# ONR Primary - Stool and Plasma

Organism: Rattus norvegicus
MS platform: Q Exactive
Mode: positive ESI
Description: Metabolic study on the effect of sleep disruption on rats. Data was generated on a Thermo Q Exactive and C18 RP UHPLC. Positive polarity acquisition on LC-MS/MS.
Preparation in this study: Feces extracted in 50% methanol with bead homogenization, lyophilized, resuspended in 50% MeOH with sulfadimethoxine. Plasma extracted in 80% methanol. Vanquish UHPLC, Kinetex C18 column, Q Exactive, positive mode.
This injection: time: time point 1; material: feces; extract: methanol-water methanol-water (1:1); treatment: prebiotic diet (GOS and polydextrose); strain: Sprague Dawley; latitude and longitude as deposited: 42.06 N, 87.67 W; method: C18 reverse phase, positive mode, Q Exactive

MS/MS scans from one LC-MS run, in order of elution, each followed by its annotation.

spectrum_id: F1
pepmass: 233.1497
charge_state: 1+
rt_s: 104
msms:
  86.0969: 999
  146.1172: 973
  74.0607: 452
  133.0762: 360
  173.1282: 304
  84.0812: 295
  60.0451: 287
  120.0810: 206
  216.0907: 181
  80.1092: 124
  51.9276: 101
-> Peaks explained: 146.1172 C7H16NO2+, 133.0762 C8H9N2+, 86.0969 C5H12N+, 74.0607 C3H8NO+. C10H21N2O4+; most likely C10H20N2O4 as [M+H]+. No structure assigned.
Candidates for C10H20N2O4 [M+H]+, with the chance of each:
- CCC(C)C(NC(=O)C(N)CO)C(=O)OC (in silico): 12%
- something else: 88%

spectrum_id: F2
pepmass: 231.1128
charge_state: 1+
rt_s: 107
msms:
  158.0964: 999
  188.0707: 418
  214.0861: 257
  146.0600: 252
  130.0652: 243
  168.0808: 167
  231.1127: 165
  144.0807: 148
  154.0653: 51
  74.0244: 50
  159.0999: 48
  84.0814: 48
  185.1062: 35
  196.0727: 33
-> Main product ions: 214.0861 C13H12NO2+, 188.0707 C11H10NO2+, 158.0964 C11H12N+. Tetrahydroharman-3-carboxylic acid, C13H14N2O2, [M+H]+, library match (level 2). SMILES c1cccc2c3c([nH]c12)C(C)NC(C(=O)O)C3

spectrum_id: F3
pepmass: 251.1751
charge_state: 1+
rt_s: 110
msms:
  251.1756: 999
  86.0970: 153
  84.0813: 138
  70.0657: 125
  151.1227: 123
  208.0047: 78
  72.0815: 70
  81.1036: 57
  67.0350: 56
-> Fragment formulas: 151.1227 C9H15N2+, 86.0970 C5H12N+, 84.0813 C5H10N+, 72.0815 C4H10N+, 70.0657 C4H8N+. The ion is C14H23N2O2+.

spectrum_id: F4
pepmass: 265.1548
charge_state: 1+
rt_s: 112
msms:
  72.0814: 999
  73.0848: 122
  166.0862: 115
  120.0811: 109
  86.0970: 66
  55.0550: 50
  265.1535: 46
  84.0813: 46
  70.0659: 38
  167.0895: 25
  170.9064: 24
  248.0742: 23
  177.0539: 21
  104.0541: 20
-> Peaks explained: 166.0862 C9H12NO2+, 120.0811 C8H10N+, 86.0970 C5H12N+, 84.0813 C5H10N+, 72.0814 C4H10N+, 55.0550 C4H7+. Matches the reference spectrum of Valylphenylalanine. Formula C14H20N2O3, ion [M+H]+, structure CC(C)C(N)C(=O)NC(Cc1ccccc1)C(=O)O.

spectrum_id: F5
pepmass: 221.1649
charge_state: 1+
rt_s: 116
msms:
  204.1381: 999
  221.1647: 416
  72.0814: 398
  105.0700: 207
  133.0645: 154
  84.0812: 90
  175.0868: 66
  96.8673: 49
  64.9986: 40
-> Assigned ions: 204.1381 C13H18NO+, 72.0814 C4H10N+. C13H21N2O+; most likely C13H20N2O as [M+H]+. No structure assigned.

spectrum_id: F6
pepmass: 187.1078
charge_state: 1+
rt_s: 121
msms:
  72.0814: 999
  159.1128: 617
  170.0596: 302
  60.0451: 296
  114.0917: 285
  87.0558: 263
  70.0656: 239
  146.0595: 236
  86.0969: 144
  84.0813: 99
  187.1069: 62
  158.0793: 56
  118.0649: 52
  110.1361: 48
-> Fragments: 159.1128 C7H15N2O2+, 72.0814 C4H10N+, 60.0451 C2H6NO+. The ion is C8H15N2O3+.
Candidates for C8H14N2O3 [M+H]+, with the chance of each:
- 3-(hydroxymethyl)-6-propan-2-ylpiperazine-2,5-dione, CC(C)C1NC(=O)C(CO)NC1=O: 33%
- something else: 67%

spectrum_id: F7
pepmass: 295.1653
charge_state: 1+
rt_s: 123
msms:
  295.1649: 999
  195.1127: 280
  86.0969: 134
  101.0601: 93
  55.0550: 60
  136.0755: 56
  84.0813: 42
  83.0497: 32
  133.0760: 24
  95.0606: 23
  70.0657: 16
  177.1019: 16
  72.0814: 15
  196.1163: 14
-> Main product ions: 195.1127 C10H15N2O2+, 101.0601 C5H9O2+, 86.0969 C5H12N+. The ion is C15H23N2O4+.

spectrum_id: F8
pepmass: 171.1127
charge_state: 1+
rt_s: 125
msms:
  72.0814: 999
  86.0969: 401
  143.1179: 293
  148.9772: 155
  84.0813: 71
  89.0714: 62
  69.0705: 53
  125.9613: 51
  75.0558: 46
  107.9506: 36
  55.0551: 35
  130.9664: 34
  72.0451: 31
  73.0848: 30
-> Fragments: 143.1179 C7H15N2O+, 89.0714 C3H9N2O+, 86.0969 C5H12N+, 84.0813 C5H10N+, 72.0814 C4H10N+, 69.0705 C5H9+. The ion is C8H15N2O2+.

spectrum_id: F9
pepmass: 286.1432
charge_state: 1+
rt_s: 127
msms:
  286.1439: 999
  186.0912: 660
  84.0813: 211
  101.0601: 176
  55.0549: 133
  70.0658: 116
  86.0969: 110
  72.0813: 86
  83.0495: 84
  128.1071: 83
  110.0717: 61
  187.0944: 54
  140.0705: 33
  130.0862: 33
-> Fragments: 186.0912 C12H12NO+, 101.0601 C5H9O2+, 86.0969 C5H12N+, 84.0813 C5H10N+, 70.0658 C4H8N+, 55.0549 C4H7+. The ion is C17H20NO3+.

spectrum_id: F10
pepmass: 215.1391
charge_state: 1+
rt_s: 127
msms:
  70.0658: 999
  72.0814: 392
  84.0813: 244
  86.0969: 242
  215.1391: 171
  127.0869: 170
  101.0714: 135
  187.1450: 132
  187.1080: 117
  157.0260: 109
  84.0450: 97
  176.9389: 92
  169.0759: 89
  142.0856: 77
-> Assigned ions: 86.0969 C5H12N+, 84.0813 C5H10N+, 72.0814 C4H10N+, 70.0658 C4H8N+. C10H19N2O3+; most likely C10H18N2O3 as [M+H]+. No structure assigned.
Candidates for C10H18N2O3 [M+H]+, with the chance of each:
- H-Pro-Val-OH, CC(C)C(NC(=O)C1CCCN1)C(=O)O: 11%
- something else: 89%

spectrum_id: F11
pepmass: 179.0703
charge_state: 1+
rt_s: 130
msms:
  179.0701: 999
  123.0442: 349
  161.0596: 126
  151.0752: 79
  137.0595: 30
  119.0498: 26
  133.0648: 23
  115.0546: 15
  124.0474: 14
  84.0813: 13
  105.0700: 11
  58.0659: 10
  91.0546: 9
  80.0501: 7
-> Peaks explained: 161.0596 C10H9O2+, 151.0752 C9H11O2+, 137.0595 C8H9O2+, 123.0442 C7H7O2+. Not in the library, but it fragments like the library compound (O=C1CCc2ccc(O)cc2O1) offset by +14.0157 = +CH2. So [M+H]+ of C10H10O3. Treat the relationship as a lead only.

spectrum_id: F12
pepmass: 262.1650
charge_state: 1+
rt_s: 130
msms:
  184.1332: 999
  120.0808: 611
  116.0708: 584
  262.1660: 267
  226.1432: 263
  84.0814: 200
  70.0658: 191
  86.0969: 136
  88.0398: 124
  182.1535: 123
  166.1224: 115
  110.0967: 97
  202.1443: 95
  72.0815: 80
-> Peaks explained: 184.1332 C10H18NO2+, 120.0808 C8H10N+, 116.0708 C5H10NO2+. C12H24NO5+; most likely C12H23NO5 as [M+H]+. No structure assigned.
